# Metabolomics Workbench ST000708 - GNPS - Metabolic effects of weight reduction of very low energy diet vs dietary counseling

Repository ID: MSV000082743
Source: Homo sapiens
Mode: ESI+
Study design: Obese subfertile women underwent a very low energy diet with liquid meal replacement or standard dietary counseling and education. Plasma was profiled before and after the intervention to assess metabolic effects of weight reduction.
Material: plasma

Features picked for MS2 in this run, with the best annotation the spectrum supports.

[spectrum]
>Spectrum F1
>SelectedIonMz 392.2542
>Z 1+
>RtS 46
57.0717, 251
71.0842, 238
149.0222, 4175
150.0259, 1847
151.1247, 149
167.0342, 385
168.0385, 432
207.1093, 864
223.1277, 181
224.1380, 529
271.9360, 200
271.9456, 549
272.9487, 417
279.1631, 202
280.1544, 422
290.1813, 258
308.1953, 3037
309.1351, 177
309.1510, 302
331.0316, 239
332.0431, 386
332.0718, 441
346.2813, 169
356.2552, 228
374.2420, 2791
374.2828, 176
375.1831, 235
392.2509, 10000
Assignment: Likely formula C21H33N3O4 ([M+H]+, ion C21H34N3O4+). Likely class: Benzene and substituted derivatives. Estimated probability 0.91.
Assigned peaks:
  71.0842 C5H11+
  149.0222 C8H5O3+
  167.0342 C8H7O4+
  168.0385 C6H6N3O3+
  224.1380 C11H18N3O2+
  280.1544 C15H22NO4+
  308.1953 C16H26N3O3+ (loss of C5H8O)
  374.2420 C21H32N3O3+ (loss of H2O)
  392.2509 C21H34N3O4+ (precursor)
Chance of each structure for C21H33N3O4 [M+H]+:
  0.12 CC(C)(C)C(=O)Nc1cc(NC(=O)C(C)(C)C)c(O)c(NC(=O)C(C)(C)C)c1 (in silico)
  0.88 not listed

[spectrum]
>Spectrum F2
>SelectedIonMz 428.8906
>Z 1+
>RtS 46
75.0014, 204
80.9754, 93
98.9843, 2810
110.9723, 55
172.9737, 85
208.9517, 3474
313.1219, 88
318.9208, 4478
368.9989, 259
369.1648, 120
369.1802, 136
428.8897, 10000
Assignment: Likely formula C9H15Cl6O4P ([M+H]+, ion C9H16Cl6O4P+). Likely class: Organic phosphoric acids and derivatives. Estimated probability 1.00.
Assigned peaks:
  208.9517 C3H8Cl2O4P+
  428.8897 C9H16Cl6O4P+ (precursor)
Chance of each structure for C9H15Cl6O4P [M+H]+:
  0.11 Tris(1,3-dichloro-2-propyl) phosphate, O=P(OC(CCl)CCl)(OC(CCl)CCl)OC(CCl)CCl
  0.89 not listed

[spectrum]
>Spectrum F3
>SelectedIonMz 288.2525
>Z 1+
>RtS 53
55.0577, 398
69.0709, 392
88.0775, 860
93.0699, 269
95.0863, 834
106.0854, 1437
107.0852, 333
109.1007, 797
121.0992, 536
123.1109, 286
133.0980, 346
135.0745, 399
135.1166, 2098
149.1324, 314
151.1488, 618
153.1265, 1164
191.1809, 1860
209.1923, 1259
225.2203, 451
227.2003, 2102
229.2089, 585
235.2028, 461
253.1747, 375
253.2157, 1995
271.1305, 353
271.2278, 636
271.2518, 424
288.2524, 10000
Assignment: Ion formula C16H34NO3+; adduct and structure open. Estimated probability 0.95.
Assigned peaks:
  69.0709 C5H9+
  93.0699 C7H9+
  95.0863 C7H11+
  107.0852 C8H11+
  109.1007 C8H13+
  135.1166 C10H15+
  149.1324 C11H17+
  151.1488 C11H19+
  153.1265 C10H17O+
  225.2203 C15H29O+ (loss of CH5NO2)
  227.2003 C14H27O2+ (loss of C2H7NO)
  253.2157 C16H29O2+ (loss of H2O + NH3)
  271.2278 C16H31O3+ (loss of NH3)
  288.2524 C16H34NO3+ (precursor)

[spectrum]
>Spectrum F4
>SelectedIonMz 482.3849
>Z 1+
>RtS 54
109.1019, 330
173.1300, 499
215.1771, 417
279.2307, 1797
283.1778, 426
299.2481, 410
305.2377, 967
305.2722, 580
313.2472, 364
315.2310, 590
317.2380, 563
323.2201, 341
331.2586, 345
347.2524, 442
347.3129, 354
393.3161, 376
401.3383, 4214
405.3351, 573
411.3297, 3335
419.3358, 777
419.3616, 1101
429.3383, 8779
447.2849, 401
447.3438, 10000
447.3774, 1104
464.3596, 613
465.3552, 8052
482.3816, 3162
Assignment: Ion formula C28H52NO5+; adduct and structure open. Estimated probability 0.93.
Assigned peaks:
  215.1771 C16H23+
  279.2307 C18H31O2+
  401.3383 C27H45O2+ (loss of CH7NO3)
  405.3351 C26H45O3+ (loss of C2H7NO2)
  429.3383 C28H45O3+ (loss of 2 H2O + NH3)
  447.3438 C28H47O4+ (loss of H2O + NH3)
  465.3552 C28H49O5+ (loss of NH3)
  482.3816 C28H52NO5+ (precursor)

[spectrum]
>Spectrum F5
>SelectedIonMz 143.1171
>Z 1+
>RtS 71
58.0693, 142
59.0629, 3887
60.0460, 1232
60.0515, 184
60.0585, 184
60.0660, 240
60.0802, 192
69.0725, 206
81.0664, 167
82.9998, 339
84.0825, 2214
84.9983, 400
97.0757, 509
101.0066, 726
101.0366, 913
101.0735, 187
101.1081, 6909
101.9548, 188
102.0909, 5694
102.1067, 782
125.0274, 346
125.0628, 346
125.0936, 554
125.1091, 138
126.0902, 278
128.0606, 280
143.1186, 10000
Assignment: Ion formula C7H15N2O+; adduct and structure open. Estimated probability 0.97.
Assigned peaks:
  97.0757 C5H9N2+ (loss of C2H6O)
  101.1081 C5H13N2+ (loss of C2H2O)
  102.0909 C5H12NO+ (loss of C2H3N)
  126.0902 C7H12NO+ (loss of NH3)
  143.1186 C7H15N2O+ (precursor)

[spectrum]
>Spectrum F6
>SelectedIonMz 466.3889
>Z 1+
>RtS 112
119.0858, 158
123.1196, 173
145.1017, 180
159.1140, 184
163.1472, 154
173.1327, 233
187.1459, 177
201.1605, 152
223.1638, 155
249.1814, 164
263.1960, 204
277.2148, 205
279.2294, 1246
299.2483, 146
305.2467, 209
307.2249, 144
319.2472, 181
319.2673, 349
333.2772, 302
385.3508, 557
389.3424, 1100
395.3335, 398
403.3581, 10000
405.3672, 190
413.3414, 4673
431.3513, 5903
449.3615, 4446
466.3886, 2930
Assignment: Ion formula C28H52NO4+; adduct and structure open. Estimated probability 1.00.
Assigned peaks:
  279.2294 C18H31O2+
  389.3424 C26H45O2+ (loss of C2H7NO2)
  403.3581 C27H47O2+ (loss of CH5NO2)
  413.3414 C28H45O2+ (loss of 2 H2O + NH3)
  431.3513 C28H47O3+ (loss of H2O + NH3)
  449.3615 C28H49O4+ (loss of NH3)
  466.3886 C28H52NO4+ (precursor)

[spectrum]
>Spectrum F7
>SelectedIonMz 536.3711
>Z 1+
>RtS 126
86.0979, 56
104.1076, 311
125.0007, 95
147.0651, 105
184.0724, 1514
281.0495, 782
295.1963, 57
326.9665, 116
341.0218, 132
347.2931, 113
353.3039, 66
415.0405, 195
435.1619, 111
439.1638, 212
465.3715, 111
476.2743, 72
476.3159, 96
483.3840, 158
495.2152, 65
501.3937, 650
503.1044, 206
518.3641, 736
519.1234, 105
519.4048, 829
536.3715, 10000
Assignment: Lipid: LPC 19:1 (C27H54NO7P, [M+H]+). The chain is known only by its carbons and double bonds.
Assigned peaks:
  104.1076 C5H14NO+
  147.0651 C6H11O4+
  184.0724 C5H15NO4P+
  353.3039 C22H41O3+
  465.3715 C25H54O5P+ (loss of C2HNO2)
  536.3715 C27H55NO7P+ (precursor)

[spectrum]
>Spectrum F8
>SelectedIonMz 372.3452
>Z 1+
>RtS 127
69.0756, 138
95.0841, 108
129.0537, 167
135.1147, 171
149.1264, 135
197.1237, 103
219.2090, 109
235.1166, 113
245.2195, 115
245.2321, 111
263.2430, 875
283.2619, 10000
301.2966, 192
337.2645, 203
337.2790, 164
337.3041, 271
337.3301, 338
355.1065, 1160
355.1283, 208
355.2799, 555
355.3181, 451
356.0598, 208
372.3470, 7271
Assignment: Ion formula C22H46NO3+; adduct and structure open. Estimated probability 0.97.
Assigned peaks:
  283.2619 C18H35O2+ (loss of C4H11NO)
  355.3181 C22H43O3+ (loss of NH3)
  372.3470 C22H46NO3+ (precursor)
Chance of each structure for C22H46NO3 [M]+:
  0.30 2-hexadecanoyloxyethyl-(2-hydroxyethyl)-dimethylazanium, CCCCCCCCCCCCCCCC(=O)OCC[N+](C)(C)CCO
  0.70 not listed

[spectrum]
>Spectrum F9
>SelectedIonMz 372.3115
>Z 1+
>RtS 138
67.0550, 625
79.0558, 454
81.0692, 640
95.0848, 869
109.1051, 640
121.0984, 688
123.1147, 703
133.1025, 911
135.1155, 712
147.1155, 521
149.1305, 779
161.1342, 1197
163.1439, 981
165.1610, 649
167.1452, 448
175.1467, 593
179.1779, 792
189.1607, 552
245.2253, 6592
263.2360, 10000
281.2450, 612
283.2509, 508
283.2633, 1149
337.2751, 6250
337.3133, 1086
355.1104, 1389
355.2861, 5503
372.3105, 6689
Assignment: Lipid MG 18:2 (C21H38O4, [M+NH4]+); chains and positions are not fixed. Estimated probability 0.95.
Assigned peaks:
  67.0550 C5H7+
  81.0692 C6H9+
  95.0848 C7H11+
  135.1155 C10H15+
  147.1155 C11H15+
  175.1467 C13H19+
  179.1779 C13H23+
  245.2253 C18H29+
  263.2360 C18H31O+
  281.2450 C18H33O2+ (loss of C3H9NO2)
  283.2633 C18H35O2+ (loss of C3H7NO2)
  337.2751 C21H37O3+ (loss of H2O + NH3)
  372.3105 C21H42NO4+ (precursor)

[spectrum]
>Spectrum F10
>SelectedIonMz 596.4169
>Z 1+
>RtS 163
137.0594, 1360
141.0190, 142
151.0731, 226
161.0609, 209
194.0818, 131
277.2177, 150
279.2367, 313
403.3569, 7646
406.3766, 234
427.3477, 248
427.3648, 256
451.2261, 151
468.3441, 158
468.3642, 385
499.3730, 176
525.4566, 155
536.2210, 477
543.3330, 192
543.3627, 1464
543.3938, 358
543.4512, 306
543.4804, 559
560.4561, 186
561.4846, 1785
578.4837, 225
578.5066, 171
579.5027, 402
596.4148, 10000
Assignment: Likely formula C33H54O8 ([M+NH4]+, ion C33H58NO8+). Estimated probability 0.96.
Assigned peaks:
  137.0594 C8H9O2+
  403.3569 C27H47O2+
  468.3642 C27H50NO5+
  543.3627 C33H51O6+ (loss of 2 H2O + NH3)
  596.4148 C33H58NO8+ (precursor)

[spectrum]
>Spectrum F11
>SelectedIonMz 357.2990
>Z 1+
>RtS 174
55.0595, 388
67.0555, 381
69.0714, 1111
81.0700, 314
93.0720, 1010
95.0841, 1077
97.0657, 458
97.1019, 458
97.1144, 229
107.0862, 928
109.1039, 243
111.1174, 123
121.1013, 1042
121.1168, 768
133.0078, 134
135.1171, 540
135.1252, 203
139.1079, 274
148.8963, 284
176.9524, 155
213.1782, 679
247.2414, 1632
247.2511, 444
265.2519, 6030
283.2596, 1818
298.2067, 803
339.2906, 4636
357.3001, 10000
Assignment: Likely formula C21H40O4 ([M+H]+, ion C21H41O4+). Likely class: Glycerolipids. Estimated probability 0.93.
Assigned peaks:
  81.0700 C6H9+
  95.0841 C7H11+
  97.0657 C6H9O+
  97.1019 C7H13+
  107.0862 C8H11+
  121.1013 C9H13+
  135.1171 C10H15+
  247.2414 C18H31+
  265.2519 C18H33O+ (loss of C3H8O3)
  339.2906 C21H39O3+ (loss of H2O)
  357.3001 C21H41O4+ (precursor)

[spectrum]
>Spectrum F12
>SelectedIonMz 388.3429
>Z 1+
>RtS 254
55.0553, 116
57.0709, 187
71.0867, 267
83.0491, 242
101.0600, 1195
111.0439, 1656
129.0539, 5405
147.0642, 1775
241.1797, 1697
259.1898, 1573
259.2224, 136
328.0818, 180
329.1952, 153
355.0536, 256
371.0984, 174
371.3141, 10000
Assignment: Ion formula C22H46NO4+; adduct and structure open. Likely class: Fatty Acyls. Estimated probability 1.00.
Assigned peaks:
  101.0600 C5H9O2+
  111.0439 C6H7O2+
  129.0539 C6H9O3+
  147.0642 C6H11O4+
  259.1898 C14H27O4+
  371.3141 C22H43O4+ (loss of NH3)

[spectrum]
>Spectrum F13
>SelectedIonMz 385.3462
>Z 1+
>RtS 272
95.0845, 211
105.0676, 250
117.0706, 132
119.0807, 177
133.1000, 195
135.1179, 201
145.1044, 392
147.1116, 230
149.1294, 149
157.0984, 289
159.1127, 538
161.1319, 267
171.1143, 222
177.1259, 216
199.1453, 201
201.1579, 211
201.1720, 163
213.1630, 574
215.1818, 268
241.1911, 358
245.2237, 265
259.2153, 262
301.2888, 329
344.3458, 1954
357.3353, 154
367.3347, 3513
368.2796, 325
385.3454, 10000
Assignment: Ion formula C27H45O+; adduct and structure open. Likely class: Steroids and steroid derivatives. Estimated probability 1.00.
Assigned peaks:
  95.0845 C7H11+
  133.1000 C10H13+
  161.1319 C12H17+
  177.1259 C12H17O+
  213.1630 C16H21+
  245.2237 C18H29+
  301.2888 C22H37+ (loss of C5H8O)
  367.3347 C27H43+ (loss of H2O)
  385.3454 C27H45O+ (precursor)
Chance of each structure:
  0.04 Vitamin D3, C=C1CCC(O)CC1=CC=C1CCCC2(C)C1CCC2C(C)CCCC(C)C as [M+H]+
  0.04 Previtamin D3, CC1=C(C=CC2=CCCC3(C)C2CCC3C(C)CCCC(C)C)CC(O)CC1 as [M+H]+
  0.03 7alpha-Hydroxycholesterol, CC(C)CCCC(C)C1CCC2C3C(O)C=C4CC(O)CCC4(C)C3CCC12C as [M+H-H2O]+
  0.89 not listed

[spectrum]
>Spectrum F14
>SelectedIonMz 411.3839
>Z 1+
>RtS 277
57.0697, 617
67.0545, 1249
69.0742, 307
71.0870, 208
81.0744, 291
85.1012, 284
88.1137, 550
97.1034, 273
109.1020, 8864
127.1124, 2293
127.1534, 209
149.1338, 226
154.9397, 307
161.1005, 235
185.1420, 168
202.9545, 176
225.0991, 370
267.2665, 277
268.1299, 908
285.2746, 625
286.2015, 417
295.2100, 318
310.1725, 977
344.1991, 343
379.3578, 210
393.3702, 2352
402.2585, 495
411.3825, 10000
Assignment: Ion formula C26H51O3+; adduct and structure open. Likely class: Fatty Acyls. Estimated probability 1.00.
Assigned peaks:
  57.0697 C4H9+
  67.0545 C5H7+
  109.1020 C8H13+
  127.1124 C8H15O+
  393.3702 C26H49O2+ (loss of H2O)
  411.3825 C26H51O3+ (precursor)

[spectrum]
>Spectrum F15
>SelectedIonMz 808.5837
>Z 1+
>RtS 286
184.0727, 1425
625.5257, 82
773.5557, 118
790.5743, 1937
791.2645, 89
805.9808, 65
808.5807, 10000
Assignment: [M+H]+ of PC 38:5, C46H82NO8P (rule-based lipid annotation).
Assigned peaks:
  184.0727 C5H15NO4P+
  790.5743 C46H81NO7P+ (loss of H2O)
  808.5807 C46H83NO8P+ (precursor)

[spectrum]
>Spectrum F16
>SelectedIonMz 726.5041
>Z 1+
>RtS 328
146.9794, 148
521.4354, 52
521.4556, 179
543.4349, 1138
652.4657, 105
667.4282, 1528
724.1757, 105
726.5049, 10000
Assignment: Lipid PC 30:1 (C38H74NO8P, [M+Na]+); chains and positions are not fixed. Estimated probability 0.97.
Assigned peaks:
  667.4282 C35H65NaO8P+ (loss of C3H9N)
  726.5049 C38H74NNaO8P+ (precursor)

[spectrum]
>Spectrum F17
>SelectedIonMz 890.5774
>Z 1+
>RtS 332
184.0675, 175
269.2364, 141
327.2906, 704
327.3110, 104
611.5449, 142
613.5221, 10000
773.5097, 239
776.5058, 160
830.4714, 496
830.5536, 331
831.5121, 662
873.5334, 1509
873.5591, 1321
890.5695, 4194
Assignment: Tentative composition C46H85NO13P+. This ion alone may not settle the call. Estimated probability 0.70.

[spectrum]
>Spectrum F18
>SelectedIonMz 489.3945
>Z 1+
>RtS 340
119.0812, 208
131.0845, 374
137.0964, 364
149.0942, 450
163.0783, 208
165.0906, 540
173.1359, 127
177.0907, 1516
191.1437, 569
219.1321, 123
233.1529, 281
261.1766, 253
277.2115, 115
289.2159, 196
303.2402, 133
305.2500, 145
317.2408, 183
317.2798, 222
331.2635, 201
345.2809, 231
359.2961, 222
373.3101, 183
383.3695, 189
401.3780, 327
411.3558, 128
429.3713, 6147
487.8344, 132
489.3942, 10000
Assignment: Ion formula C31H53O4+; adduct and structure open. Estimated probability 0.98.
Assigned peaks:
  131.0845 C10H11+
  137.0964 C9H13O+
  165.0906 C10H13O2+
  177.0907 C11H13O2+
  191.1437 C13H19O+
  233.1529 C15H21O2+
  401.3780 C28H49O+ (loss of C3H4O3)
  429.3713 C29H49O2+ (loss of C2H4O2)
  489.3942 C31H53O4+ (precursor)

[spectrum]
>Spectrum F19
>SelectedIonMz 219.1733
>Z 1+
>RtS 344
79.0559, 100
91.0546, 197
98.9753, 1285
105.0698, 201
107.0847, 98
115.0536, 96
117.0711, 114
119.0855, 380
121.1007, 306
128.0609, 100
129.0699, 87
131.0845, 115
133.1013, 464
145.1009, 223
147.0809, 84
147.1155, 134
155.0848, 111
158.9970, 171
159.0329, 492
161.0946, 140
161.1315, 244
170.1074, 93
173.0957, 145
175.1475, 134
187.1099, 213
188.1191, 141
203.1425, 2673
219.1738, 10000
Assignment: Ion formula C15H23O+; adduct and structure open. Estimated probability 1.00.
Assigned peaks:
  91.0546 C7H7+
  105.0698 C8H9+
  119.0855 C9H11+
  121.1007 C9H13+ (loss of C6H10O)
  131.0845 C10H11+ (loss of C5H12O)
  133.1013 C10H13+ (loss of C5H10O)
  145.1009 C11H13+ (loss of C4H10O)
  147.1155 C11H15+ (loss of C4H8O)
  161.0946 C11H13O+ (loss of C4H10)
  161.1315 C12H17+ (loss of C3H6O)
  175.1475 C13H19+ (loss of C2H4O)
  203.1425 C14H19O+ (loss of CH4)
  219.1738 C15H23O+ (precursor)
Chance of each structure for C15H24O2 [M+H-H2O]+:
  0.30 3,5-Di-tert-butyl-4-hydroxybenzyl alcohol, CC(C)(C)c1cc(CO)cc(C(C)(C)C)c1O
  0.70 not listed

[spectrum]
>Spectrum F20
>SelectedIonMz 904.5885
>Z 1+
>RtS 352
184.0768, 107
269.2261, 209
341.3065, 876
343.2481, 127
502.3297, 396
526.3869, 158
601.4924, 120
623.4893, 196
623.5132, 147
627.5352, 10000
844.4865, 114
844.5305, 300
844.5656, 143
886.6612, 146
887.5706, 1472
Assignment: Ion formula C47H87NO13P+; adduct and structure open. Likely class: Glycerophospholipids. Estimated probability 0.99.

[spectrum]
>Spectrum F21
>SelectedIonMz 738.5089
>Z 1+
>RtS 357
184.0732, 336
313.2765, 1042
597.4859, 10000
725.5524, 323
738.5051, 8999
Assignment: Likely formula C41H72NO8P ([M+H]+, ion C41H73NO8P+). Likely class: Glycerophospholipids. Estimated probability 0.99.
Assigned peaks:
  313.2765 C22H35N+•
  597.4859 C39H65O4+
  738.5051 C41H73NO8P+ (precursor)

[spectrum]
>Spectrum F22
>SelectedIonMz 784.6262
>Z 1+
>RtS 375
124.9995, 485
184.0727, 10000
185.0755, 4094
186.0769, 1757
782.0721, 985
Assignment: Ion formula C45H87NO7P+; adduct and structure open. Likely class: Glycerophospholipids. Estimated probability 0.97.
Assigned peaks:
  124.9995 C2H6O4P+
  184.0727 C5H15NO4P+
